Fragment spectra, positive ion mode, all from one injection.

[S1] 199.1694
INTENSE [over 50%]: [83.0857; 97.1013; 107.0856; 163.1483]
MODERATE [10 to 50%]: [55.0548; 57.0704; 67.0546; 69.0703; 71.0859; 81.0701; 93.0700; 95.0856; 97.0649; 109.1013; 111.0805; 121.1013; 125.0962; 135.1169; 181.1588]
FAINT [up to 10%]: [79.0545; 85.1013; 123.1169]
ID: Ion formula C12H23O2+; adduct and structure open. Confidence 1.00. Elutes at 10.5 min.
Peak formulas, by exact mass: m/z 55.0548 C4H7+; m/z 57.0704 C4H9+; m/z 67.0546 C5H7+; m/z 69.0703 C5H9+; m/z 71.0859 C5H11+; m/z 79.0545 C6H7+; m/z 81.0701 C6H9+; m/z 83.0857 C6H11+; m/z 85.1013 C6H13+; m/z 93.0700 C7H9+; m/z 95.0856 C7H11+; m/z 97.0649 C6H9O+; m/z 97.1013 C7H13+; m/z 107.0856 C8H11+ (C4H12O2 lost); m/z 109.1013 C8H13+ (C4H10O2 lost); m/z 111.0805 C7H11O+ (C5H12O lost); m/z 121.1013 C9H13+ (C3H10O2 lost); m/z 123.1169 C9H15+ (C3H8O2 lost); m/z 125.0962 C8H13O+ (C4H10O lost); m/z 135.1169 C10H15+ (C2H8O2 lost); m/z 163.1483 C12H19+ (2 H2O lost); m/z 181.1588 C12H21O+ (H2O lost)

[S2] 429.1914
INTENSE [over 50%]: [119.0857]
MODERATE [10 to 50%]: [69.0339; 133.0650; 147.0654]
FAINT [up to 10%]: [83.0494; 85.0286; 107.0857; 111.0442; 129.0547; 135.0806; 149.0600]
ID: Ion formula C24H29O7+; adduct and structure open. Confidence 0.94. Elutes at 10.5 min.
Peak formulas, by exact mass: m/z 69.0339 C4H5O+; m/z 83.0494 C5H7O+; m/z 85.0286 C4H5O2+; m/z 107.0857 C8H11+; m/z 111.0442 C6H7O2+; m/z 119.0857 C9H11+; m/z 129.0547 C6H9O3+; m/z 133.0650 C9H9O+; m/z 135.0806 C9H11O+; m/z 147.0654 C6H11O4+; m/z 149.0600 C9H9O2+

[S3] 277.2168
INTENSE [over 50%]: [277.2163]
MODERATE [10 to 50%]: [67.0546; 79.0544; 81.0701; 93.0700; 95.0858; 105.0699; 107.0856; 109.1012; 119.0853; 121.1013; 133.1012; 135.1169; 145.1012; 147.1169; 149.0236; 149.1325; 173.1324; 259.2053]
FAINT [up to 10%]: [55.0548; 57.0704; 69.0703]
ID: Ion formula C18H29O2+; adduct and structure open. Likely class: Fatty Acyls. Confidence 1.00. Elutes at 10.8 min.
Peak formulas, by exact mass: m/z 55.0548 C4H7+; m/z 57.0704 C4H9+; m/z 67.0546 C5H7+; m/z 69.0703 C5H9+; m/z 79.0544 C6H7+; m/z 81.0701 C6H9+; m/z 93.0700 C7H9+; m/z 95.0858 C7H11+; m/z 105.0699 C8H9+; m/z 107.0856 C8H11+; m/z 109.1012 C8H13+; m/z 119.0853 C9H11+; m/z 121.1013 C9H13+; m/z 133.1012 C10H13+; m/z 135.1169 C10H15+; m/z 145.1012 C11H13+; m/z 147.1169 C11H15+; m/z 149.1325 C11H17+; m/z 173.1324 C13H17+; m/z 259.2053 C18H27O+ (H2O lost); m/z 277.2163 precursor

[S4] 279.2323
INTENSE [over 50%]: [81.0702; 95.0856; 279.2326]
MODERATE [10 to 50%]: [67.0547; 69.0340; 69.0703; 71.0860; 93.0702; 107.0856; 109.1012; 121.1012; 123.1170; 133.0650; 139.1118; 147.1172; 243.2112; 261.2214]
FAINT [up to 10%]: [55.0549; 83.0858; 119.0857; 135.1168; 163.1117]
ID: Ion formula C18H31O2+; adduct and structure open. Likely class: Fatty Acyls. Confidence 1.00. Elutes at 11.1 min.
Peak formulas, by exact mass: m/z 55.0549 C4H7+; m/z 67.0547 C5H7+; m/z 69.0340 C4H5O+; m/z 69.0703 C5H9+; m/z 71.0860 C5H11+; m/z 81.0702 C6H9+; m/z 83.0858 C6H11+; m/z 93.0702 C7H9+; m/z 95.0856 C7H11+; m/z 107.0856 C8H11+; m/z 109.1012 C8H13+; m/z 119.0857 C9H11+; m/z 121.1012 C9H13+; m/z 123.1170 C9H15+; m/z 133.0650 C9H9O+; m/z 135.1168 C10H15+; m/z 139.1118 C9H15O+; m/z 147.1172 C11H15+; m/z 163.1117 C11H15O+; m/z 243.2112 C18H27+ (2 H2O lost); m/z 261.2214 C18H29O+ (H2O lost); m/z 279.2326 precursor

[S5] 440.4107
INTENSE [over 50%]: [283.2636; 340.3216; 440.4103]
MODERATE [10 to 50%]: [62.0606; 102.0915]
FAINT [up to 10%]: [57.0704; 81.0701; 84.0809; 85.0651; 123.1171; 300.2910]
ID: Likely formula C27H53NO3 ([M+H]+, ion C27H54NO3+). Likely class: Fatty Acyls. Confidence 0.98. Elutes at 11.1 min.
Peak formulas, by exact mass: m/z 57.0704 C4H9+; m/z 62.0606 C2H8NO+; m/z 81.0701 C6H9+; m/z 84.0809 C5H10N+; m/z 85.0651 C5H9O+; m/z 102.0915 C5H12NO+; m/z 123.1171 C9H15+; m/z 283.2636 C18H35O2+; m/z 300.2910 C18H38NO2+; m/z 340.3216 C21H42NO2+; m/z 440.4103 precursor
Structure candidates for C27H53NO3 [M+H]+, most likely first: CCCCCCCCCCCCCCCC(=O)OCCN1C(C)(C)CC(O)CC1(C)C (in silico): 20%; none of these: 80%

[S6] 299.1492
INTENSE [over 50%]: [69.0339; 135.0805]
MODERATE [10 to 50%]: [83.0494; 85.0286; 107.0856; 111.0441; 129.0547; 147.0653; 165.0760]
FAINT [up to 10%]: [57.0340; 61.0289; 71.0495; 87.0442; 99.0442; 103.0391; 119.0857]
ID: Likely formula C15H22O6 ([M+H]+, ion C15H23O6+). Confidence 0.98. Elutes at 11.2 min.
Peak formulas, by exact mass: m/z 57.0340 C3H5O+; m/z 61.0289 C2H5O2+; m/z 69.0339 C4H5O+; m/z 71.0495 C4H7O+; m/z 83.0494 C5H7O+; m/z 85.0286 C4H5O2+; m/z 87.0442 C4H7O2+; m/z 99.0442 C5H7O2+; m/z 103.0391 C4H7O3+; m/z 107.0856 C8H11+; m/z 111.0441 C6H7O2+; m/z 119.0857 C9H11+; m/z 129.0547 C6H9O3+; m/z 135.0805 C9H11O+; m/z 147.0653 C6H11O4+; m/z 165.0760 C6H13O5+
Structure candidates for C15H22O6 [M+H]+, most likely first: Cc1ccc(C2OCC(O)C(C(O)C(O)CO)O2)cc1C: 14%; Cc1ccc(C2OC(CO)C(O)C(C(O)CO)O2)cc1C: 11%; Cc1ccc(C2OCC(O)C(C(O)C(O)CO)O2)c(C)c1: 5%; none of these: 70%

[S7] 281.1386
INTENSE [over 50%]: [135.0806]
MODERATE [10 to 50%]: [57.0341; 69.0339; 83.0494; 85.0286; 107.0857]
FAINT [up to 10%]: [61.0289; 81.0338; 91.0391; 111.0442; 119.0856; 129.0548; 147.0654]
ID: Ion formula C15H21O5+; adduct and structure open. Confidence 1.00. Elutes at 11.2 min.
Peak formulas, by exact mass: m/z 57.0341 C3H5O+; m/z 61.0289 C2H5O2+; m/z 69.0339 C4H5O+; m/z 81.0338 C5H5O+; m/z 83.0494 C5H7O+; m/z 85.0286 C4H5O2+; m/z 91.0391 C3H7O3+; m/z 107.0857 C8H11+; m/z 111.0442 C6H7O2+; m/z 119.0856 C9H11+; m/z 129.0548 C6H9O3+; m/z 135.0806 C9H11O+; m/z 147.0654 C6H11O4+
Structure candidates for C15H22O6 [M+H-H2O]+, most likely first: Cc1ccc(C2OC(CO)C(O)C(C(O)CO)O2)cc1C: 27%; Cc1ccc(C2OCC(O)C(C(O)C(O)CO)O2)cc1C: 9%; Cc1ccc(C2OCC(O)C(C(O)C(O)CO)O2)c(C)c1: 7%; none of these: 57%

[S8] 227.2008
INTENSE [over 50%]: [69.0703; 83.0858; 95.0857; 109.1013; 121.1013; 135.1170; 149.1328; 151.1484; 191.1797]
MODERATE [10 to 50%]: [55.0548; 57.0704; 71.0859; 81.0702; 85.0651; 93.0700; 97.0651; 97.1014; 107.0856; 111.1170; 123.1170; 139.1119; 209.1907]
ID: Likely formula C14H26O2 ([M+H]+, ion C14H27O2+). Confidence 0.95. Elutes at 11.3 min.
Peak formulas, by exact mass: m/z 55.0548 C4H7+; m/z 57.0704 C4H9+; m/z 69.0703 C5H9+; m/z 71.0859 C5H11+; m/z 81.0702 C6H9+; m/z 83.0858 C6H11+; m/z 85.0651 C5H9O+; m/z 93.0700 C7H9+; m/z 95.0857 C7H11+; m/z 97.0651 C6H9O+; m/z 97.1014 C7H13+; m/z 107.0856 C8H11+; m/z 109.1013 C8H13+; m/z 111.1170 C8H15+; m/z 121.1013 C9H13+; m/z 123.1170 C9H15+; m/z 139.1119 C9H15O+ (C5H12O lost); m/z 149.1328 C11H17+ (C3H10O2 lost); m/z 151.1484 C11H19+ (C3H8O2 lost); m/z 191.1797 C14H23+ (2 H2O lost); m/z 209.1907 C14H25O+ (H2O lost)

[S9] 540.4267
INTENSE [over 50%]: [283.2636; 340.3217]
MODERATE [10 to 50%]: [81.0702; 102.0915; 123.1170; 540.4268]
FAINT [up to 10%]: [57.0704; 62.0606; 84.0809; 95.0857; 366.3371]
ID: Ion formula C31H58NO6+; adduct and structure open. Likely class: Fatty Acyls. Confidence 0.99. Elutes at 11.3 min.
Peak formulas, by exact mass: m/z 57.0704 C4H9+; m/z 62.0606 C2H8NO+; m/z 81.0702 C6H9+; m/z 84.0809 C5H10N+; m/z 95.0857 C7H11+; m/z 102.0915 C5H12NO+; m/z 123.1170 C9H15+; m/z 283.2636 C18H35O2+; m/z 340.3217 C21H42NO2+; m/z 366.3371 C23H44NO2+; m/z 540.4268 precursor

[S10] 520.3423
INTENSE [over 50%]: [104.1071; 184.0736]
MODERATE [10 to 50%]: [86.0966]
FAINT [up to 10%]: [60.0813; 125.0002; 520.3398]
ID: Lipid: LPC 18:2 (C26H50NO7P, [M+H]+). Elutes at 11.4 min.
Peak formulas, by exact mass: m/z 60.0813 C3H10N+; m/z 86.0966 C5H12N+; m/z 104.1071 C5H14NO+; m/z 125.0002 C2H6O4P+; m/z 184.0736 C5H15NO4P+; m/z 520.3398 precursor

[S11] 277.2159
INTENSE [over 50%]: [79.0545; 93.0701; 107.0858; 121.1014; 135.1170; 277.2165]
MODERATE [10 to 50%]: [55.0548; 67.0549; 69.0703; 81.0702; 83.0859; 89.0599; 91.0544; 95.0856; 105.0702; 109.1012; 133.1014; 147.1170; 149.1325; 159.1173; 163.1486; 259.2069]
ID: Ion formula C18H29O2+; adduct and structure open. Likely class: Fatty Acyls. Confidence 1.00. Elutes at 11.5 min.
Peak formulas, by exact mass: m/z 55.0548 C4H7+; m/z 67.0549 C5H7+; m/z 69.0703 C5H9+; m/z 79.0545 C6H7+; m/z 81.0702 C6H9+; m/z 83.0859 C6H11+; m/z 91.0544 C7H7+; m/z 93.0701 C7H9+; m/z 95.0856 C7H11+; m/z 105.0702 C8H9+; m/z 107.0858 C8H11+; m/z 109.1012 C8H13+; m/z 121.1014 C9H13+; m/z 133.1014 C10H13+; m/z 135.1170 C10H15+; m/z 147.1170 C11H15+; m/z 149.1325 C11H17+; m/z 159.1173 C12H15+; m/z 163.1486 C12H19+; m/z 259.2069 C18H27O+ (H2O lost); m/z 277.2165 precursor

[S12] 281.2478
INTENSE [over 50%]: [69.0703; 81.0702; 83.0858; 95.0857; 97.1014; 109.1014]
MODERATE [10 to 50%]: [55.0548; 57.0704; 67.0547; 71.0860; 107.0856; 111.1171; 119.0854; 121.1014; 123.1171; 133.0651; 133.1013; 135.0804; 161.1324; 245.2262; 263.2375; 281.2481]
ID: Ion formula C18H33O2+; adduct and structure open. Likely class: Fatty Acyls. Confidence 1.00. Elutes at 11.5 min.
Peak formulas, by exact mass: m/z 55.0548 C4H7+; m/z 57.0704 C4H9+; m/z 67.0547 C5H7+; m/z 69.0703 C5H9+; m/z 71.0860 C5H11+; m/z 81.0702 C6H9+; m/z 83.0858 C6H11+; m/z 95.0857 C7H11+; m/z 97.1014 C7H13+; m/z 107.0856 C8H11+; m/z 109.1014 C8H13+; m/z 111.1171 C8H15+; m/z 119.0854 C9H11+; m/z 121.1014 C9H13+; m/z 123.1171 C9H15+; m/z 133.1013 C10H13+; m/z 135.0804 C9H11O+; m/z 245.2262 C18H29+ (2 H2O lost); m/z 263.2375 C18H31O+ (H2O lost); m/z 281.2481 precursor

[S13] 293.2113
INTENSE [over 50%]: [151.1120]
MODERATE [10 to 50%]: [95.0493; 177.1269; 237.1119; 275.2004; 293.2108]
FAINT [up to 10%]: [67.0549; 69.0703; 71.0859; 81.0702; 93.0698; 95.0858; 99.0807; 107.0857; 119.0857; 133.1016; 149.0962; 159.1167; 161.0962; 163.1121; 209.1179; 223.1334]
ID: Ion formula C18H29O3+; adduct and structure open. Confidence 1.00. Elutes at 11.6 min.
Peak formulas, by exact mass: m/z 67.0549 C5H7+; m/z 69.0703 C5H9+; m/z 71.0859 C5H11+; m/z 81.0702 C6H9+; m/z 93.0698 C7H9+; m/z 95.0493 C6H7O+; m/z 95.0858 C7H11+; m/z 99.0807 C6H11O+; m/z 107.0857 C8H11+; m/z 119.0857 C9H11+; m/z 133.1016 C10H13+; m/z 149.0962 C10H13O+; m/z 151.1120 C10H15O+; m/z 159.1167 C12H15+; m/z 161.0962 C11H13O+; m/z 163.1121 C11H15O+; m/z 177.1269 C12H17O+; m/z 209.1179 C12H17O3+ (C6H12 lost); m/z 223.1334 C13H19O3+ (C5H10 lost); m/z 275.2004 C18H27O2+ (H2O lost); m/z 293.2108 precursor

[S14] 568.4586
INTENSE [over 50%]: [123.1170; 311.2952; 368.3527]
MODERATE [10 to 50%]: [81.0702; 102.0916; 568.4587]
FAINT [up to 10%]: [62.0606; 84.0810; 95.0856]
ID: Ion formula C33H62NO6+; adduct and structure open. Likely class: Fatty Acyls. Confidence 0.99. Elutes at 11.6 min.
Peak formulas, by exact mass: m/z 62.0606 C2H8NO+; m/z 81.0702 C6H9+; m/z 84.0810 C5H10N+; m/z 95.0856 C7H11+; m/z 102.0916 C5H12NO+; m/z 123.1170 C9H15+; m/z 311.2952 C20H39O2+; m/z 368.3527 C23H46NO2+; m/z 568.4587 precursor

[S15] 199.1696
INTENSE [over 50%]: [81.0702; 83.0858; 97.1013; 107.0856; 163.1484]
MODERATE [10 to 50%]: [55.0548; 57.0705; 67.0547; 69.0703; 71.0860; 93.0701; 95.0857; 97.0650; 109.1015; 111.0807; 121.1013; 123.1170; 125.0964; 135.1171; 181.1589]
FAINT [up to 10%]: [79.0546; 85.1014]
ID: Ion formula C12H23O2+; adduct and structure open. Confidence 1.00. Elutes at 11.7 min.
Peak formulas, by exact mass: m/z 55.0548 C4H7+; m/z 57.0705 C4H9+; m/z 67.0547 C5H7+; m/z 69.0703 C5H9+; m/z 71.0860 C5H11+; m/z 79.0546 C6H7+; m/z 81.0702 C6H9+; m/z 83.0858 C6H11+; m/z 85.1014 C6H13+; m/z 93.0701 C7H9+; m/z 95.0857 C7H11+; m/z 97.0650 C6H9O+; m/z 97.1013 C7H13+; m/z 107.0856 C8H11+ (C4H12O2 lost); m/z 109.1015 C8H13+ (C4H10O2 lost); m/z 111.0807 C7H11O+ (C5H12O lost); m/z 121.1013 C9H13+ (C3H10O2 lost); m/z 123.1170 C9H15+ (C3H8O2 lost); m/z 125.0964 C8H13O+ (C4H10O lost); m/z 135.1171 C10H15+ (C2H8O2 lost); m/z 163.1484 C12H19+ (2 H2O lost); m/z 181.1589 C12H21O+ (H2O lost)
Structure candidates, most likely first: 5-Dodecanolide, CCCCCCCC1CCCC(=O)O1 as [M+H]+: 9%; 3-hydroxylauric acid, CCCCCCCCCC(O)CC(=O)O as [M+H-H2O]+: 6%; 12-Hydroxy lauric acid, O=C(O)CCCCCCCCCCCO as [M+H-H2O]+: 4%; none of these: 81%

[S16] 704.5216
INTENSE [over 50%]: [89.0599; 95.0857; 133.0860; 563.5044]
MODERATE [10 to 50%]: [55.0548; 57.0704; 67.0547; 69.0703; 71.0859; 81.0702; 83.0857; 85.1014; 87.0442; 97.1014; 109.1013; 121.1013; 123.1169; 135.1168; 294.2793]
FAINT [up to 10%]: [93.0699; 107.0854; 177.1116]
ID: [M+H]+ of PE 33:1, C38H74NO8P (rule-based lipid annotation). Only the total of carbons and double bonds is known. Elutes at 11.7 min.
Peak formulas, by exact mass: m/z 55.0548 C4H7+; m/z 57.0704 C4H9+; m/z 67.0547 C5H7+; m/z 69.0703 C5H9+; m/z 71.0859 C5H11+; m/z 81.0702 C6H9+; m/z 83.0857 C6H11+; m/z 85.1014 C6H13+; m/z 87.0442 C4H7O2+; m/z 93.0699 C7H9+; m/z 95.0857 C7H11+; m/z 97.1014 C7H13+; m/z 107.0854 C8H11+; m/z 109.1013 C8H13+; m/z 121.1013 C9H13+; m/z 123.1169 C9H15+; m/z 135.1168 C10H15+; m/z 294.2793 C19H36NO+; m/z 563.5044 C36H67O4+

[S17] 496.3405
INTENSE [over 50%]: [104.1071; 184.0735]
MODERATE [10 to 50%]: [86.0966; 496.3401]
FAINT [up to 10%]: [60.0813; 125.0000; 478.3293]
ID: LPC 16:0, C24H50NO7P, [M+H]+; lysophosphatidylcholine by its class-specific fragments. Elutes at 11.7 min.
Peak formulas, by exact mass: m/z 60.0813 C3H10N+; m/z 86.0966 C5H12N+; m/z 104.1071 C5H14NO+; m/z 125.0000 C2H6O4P+; m/z 184.0735 C5H15NO4P+; m/z 478.3293 C24H49NO6P+ (H2O lost); m/z 496.3401 precursor

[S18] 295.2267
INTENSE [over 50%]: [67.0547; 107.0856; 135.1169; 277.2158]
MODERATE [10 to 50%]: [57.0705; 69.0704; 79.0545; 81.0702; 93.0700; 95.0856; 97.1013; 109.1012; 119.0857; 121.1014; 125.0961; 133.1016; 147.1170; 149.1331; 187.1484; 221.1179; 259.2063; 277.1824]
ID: Ion formula C18H31O3+; adduct and structure open. Confidence 1.00. Elutes at 11.8 min.
Peak formulas, by exact mass: m/z 57.0705 C4H9+; m/z 67.0547 C5H7+; m/z 69.0704 C5H9+; m/z 79.0545 C6H7+; m/z 81.0702 C6H9+; m/z 93.0700 C7H9+; m/z 95.0856 C7H11+; m/z 97.1013 C7H13+; m/z 107.0856 C8H11+; m/z 109.1012 C8H13+; m/z 119.0857 C9H11+; m/z 121.1014 C9H13+; m/z 125.0961 C8H13O+; m/z 133.1016 C10H13+; m/z 135.1169 C10H15+; m/z 147.1170 C11H15+; m/z 149.1331 C11H17+; m/z 259.2063 C18H27O+ (2 H2O lost); m/z 277.2158 C18H29O2+ (H2O lost)

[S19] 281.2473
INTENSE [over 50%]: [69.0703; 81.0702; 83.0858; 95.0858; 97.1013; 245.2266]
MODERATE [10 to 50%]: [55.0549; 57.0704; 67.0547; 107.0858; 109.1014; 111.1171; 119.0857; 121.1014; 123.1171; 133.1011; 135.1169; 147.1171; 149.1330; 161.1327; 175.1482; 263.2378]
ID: Ion formula C18H33O2+; adduct and structure open. Likely class: Fatty Acyls. Confidence 1.00. Elutes at 11.9 min.
Peak formulas, by exact mass: m/z 55.0549 C4H7+; m/z 57.0704 C4H9+; m/z 67.0547 C5H7+; m/z 69.0703 C5H9+; m/z 81.0702 C6H9+; m/z 83.0858 C6H11+; m/z 95.0858 C7H11+; m/z 97.1013 C7H13+; m/z 107.0858 C8H11+; m/z 109.1014 C8H13+; m/z 111.1171 C8H15+; m/z 119.0857 C9H11+; m/z 121.1014 C9H13+; m/z 123.1171 C9H15+; m/z 133.1011 C10H13+; m/z 135.1169 C10H15+; m/z 147.1171 C11H15+; m/z 149.1330 C11H17+; m/z 245.2266 C18H29+ (2 H2O lost); m/z 263.2378 C18H31O+ (H2O lost)

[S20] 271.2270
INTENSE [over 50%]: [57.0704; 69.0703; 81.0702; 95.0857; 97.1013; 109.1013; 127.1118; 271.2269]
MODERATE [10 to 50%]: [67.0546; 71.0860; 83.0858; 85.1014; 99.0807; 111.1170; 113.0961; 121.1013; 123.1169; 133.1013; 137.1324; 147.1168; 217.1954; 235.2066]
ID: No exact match. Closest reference: FA 18:2;O ([M+H]+ 297.2424), shifted by -26.0157 (-C2H2). That gives C16H30O3 ([M+H]+). Likely change: C2H2 fewer. Treat the relationship as a lead only. Elutes at 11.9 min.
Peak formulas, by exact mass: m/z 57.0704 C4H9+; m/z 67.0546 C5H7+; m/z 69.0703 C5H9+; m/z 71.0860 C5H11+; m/z 81.0702 C6H9+; m/z 83.0858 C6H11+; m/z 85.1014 C6H13+; m/z 95.0857 C7H11+; m/z 97.1013 C7H13+; m/z 99.0807 C6H11O+; m/z 109.1013 C8H13+; m/z 111.1170 C8H15+; m/z 113.0961 C7H13O+; m/z 121.1013 C9H13+; m/z 123.1169 C9H15+; m/z 127.1118 C8H15O+; m/z 133.1013 C10H13+; m/z 137.1324 C10H17+; m/z 147.1168 C11H15+; m/z 217.1954 C16H25+ (3 H2O lost); m/z 235.2066 C16H27O+ (2 H2O lost); m/z 271.2269 precursor

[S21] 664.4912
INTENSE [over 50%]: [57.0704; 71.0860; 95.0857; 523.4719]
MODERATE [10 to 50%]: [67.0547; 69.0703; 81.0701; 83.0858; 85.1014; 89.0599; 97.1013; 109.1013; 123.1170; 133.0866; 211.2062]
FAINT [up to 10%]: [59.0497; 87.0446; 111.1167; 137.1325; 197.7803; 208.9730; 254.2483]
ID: PE 30:0, C35H70NO8P, [M+H]+; phosphatidylethanolamine by its class-specific fragments. Only the total of carbons and double bonds is known. Elutes at 11.9 min.
Peak formulas, by exact mass: m/z 57.0704 C4H9+; m/z 59.0497 C3H7O+; m/z 67.0547 C5H7+; m/z 69.0703 C5H9+; m/z 71.0860 C5H11+; m/z 81.0701 C6H9+; m/z 83.0858 C6H11+; m/z 85.1014 C6H13+; m/z 87.0446 C4H7O2+; m/z 95.0857 C7H11+; m/z 97.1013 C7H13+; m/z 109.1013 C8H13+; m/z 111.1167 C8H15+; m/z 123.1170 C9H15+; m/z 137.1325 C10H17+; m/z 211.2062 C14H27O+; m/z 254.2483 C16H32NO+; m/z 523.4719 C33H63O4+

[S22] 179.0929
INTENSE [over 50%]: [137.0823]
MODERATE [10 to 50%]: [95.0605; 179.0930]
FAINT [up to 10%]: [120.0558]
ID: Ion formula C8H11N4O+; adduct and structure open. Confidence 1.00. Elutes at 12.0 min.
Peak formulas, by exact mass: m/z 95.0605 C5H7N2+ (C3H4N2O lost); m/z 120.0558 C6H6N3+ (C2H5NO lost); m/z 137.0823 C6H9N4+ (C2H2O lost); m/z 179.0930 precursor

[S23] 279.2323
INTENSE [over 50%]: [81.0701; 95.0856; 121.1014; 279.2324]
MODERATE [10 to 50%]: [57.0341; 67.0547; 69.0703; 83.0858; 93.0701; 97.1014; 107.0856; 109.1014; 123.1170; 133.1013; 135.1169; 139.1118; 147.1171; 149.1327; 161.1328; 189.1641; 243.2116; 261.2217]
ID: Ion formula C18H31O2+; adduct and structure open. Likely class: Fatty Acyls. Confidence 1.00. Elutes at 12.0 min.
Peak formulas, by exact mass: m/z 57.0341 C3H5O+; m/z 67.0547 C5H7+; m/z 69.0703 C5H9+; m/z 81.0701 C6H9+; m/z 83.0858 C6H11+; m/z 93.0701 C7H9+; m/z 95.0856 C7H11+; m/z 97.1014 C7H13+; m/z 107.0856 C8H11+; m/z 109.1014 C8H13+; m/z 121.1014 C9H13+; m/z 123.1170 C9H15+; m/z 133.1013 C10H13+; m/z 135.1169 C10H15+; m/z 139.1118 C9H15O+; m/z 147.1171 C11H15+; m/z 149.1327 C11H17+; m/z 161.1328 C12H17+; m/z 189.1641 C14H21+ (C4H10O2 lost); m/z 243.2116 C18H27+ (2 H2O lost); m/z 261.2217 C18H29O+ (H2O lost); m/z 279.2324 precursor

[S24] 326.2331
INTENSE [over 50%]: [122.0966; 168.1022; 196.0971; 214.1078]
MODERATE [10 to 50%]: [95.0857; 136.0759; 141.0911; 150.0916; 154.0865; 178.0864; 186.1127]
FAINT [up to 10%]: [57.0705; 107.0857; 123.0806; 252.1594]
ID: Ion formula C18H32NO4+; adduct and structure open. Confidence 1.00. Elutes at 12.0 min.
Peak formulas, by exact mass: m/z 57.0705 C4H9+; m/z 95.0857 C7H11+; m/z 107.0857 C8H11+; m/z 122.0966 C8H12N+; m/z 123.0806 C8H11O+; m/z 136.0759 C8H10NO+; m/z 141.0911 C8H13O2+; m/z 150.0916 C9H12NO+; m/z 154.0865 C8H12NO2+; m/z 168.1022 C9H14NO2+; m/z 178.0864 C10H12NO2+; m/z 186.1127 C9H16NO3+; m/z 196.0971 C10H14NO3+; m/z 214.1078 C10H16NO4+; m/z 252.1594 C14H22NO3+ (C4H10O lost)

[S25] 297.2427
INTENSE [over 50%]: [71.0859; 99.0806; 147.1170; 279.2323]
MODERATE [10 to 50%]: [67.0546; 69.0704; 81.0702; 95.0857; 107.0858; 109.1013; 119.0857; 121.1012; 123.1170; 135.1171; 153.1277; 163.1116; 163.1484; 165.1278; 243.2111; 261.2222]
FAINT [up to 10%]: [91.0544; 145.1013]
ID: Ion formula C18H33O3+; adduct and structure open. Confidence 1.00. Elutes at 12.0 min.
Peak formulas, by exact mass: m/z 67.0546 C5H7+; m/z 69.0704 C5H9+; m/z 71.0859 C5H11+; m/z 81.0702 C6H9+; m/z 91.0544 C7H7+; m/z 95.0857 C7H11+; m/z 99.0806 C6H11O+; m/z 107.0858 C8H11+; m/z 109.1013 C8H13+; m/z 119.0857 C9H11+; m/z 121.1012 C9H13+; m/z 123.1170 C9H15+; m/z 135.1171 C10H15+; m/z 145.1013 C11H13+; m/z 147.1170 C11H15+; m/z 153.1277 C10H17O+; m/z 163.1116 C11H15O+; m/z 163.1484 C12H19+; m/z 165.1278 C11H17O+; m/z 243.2111 C18H27+ (3 H2O lost); m/z 261.2222 C18H29O+ (2 H2O lost); m/z 279.2323 C18H31O2+ (H2O lost)

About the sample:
Source given for the study: 818|Bacteroides thetaiotaomicron
Mass spectrometer: Q Exactive
Study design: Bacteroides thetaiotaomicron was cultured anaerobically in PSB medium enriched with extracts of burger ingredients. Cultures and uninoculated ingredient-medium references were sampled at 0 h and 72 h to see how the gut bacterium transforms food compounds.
Run details: treatment: Cheese extract; medium: PSB; extract: C18 SPE, methanol-water (1:1); method: C18 reverse phase, positive mode, Q Exactive; time: 0 h
Data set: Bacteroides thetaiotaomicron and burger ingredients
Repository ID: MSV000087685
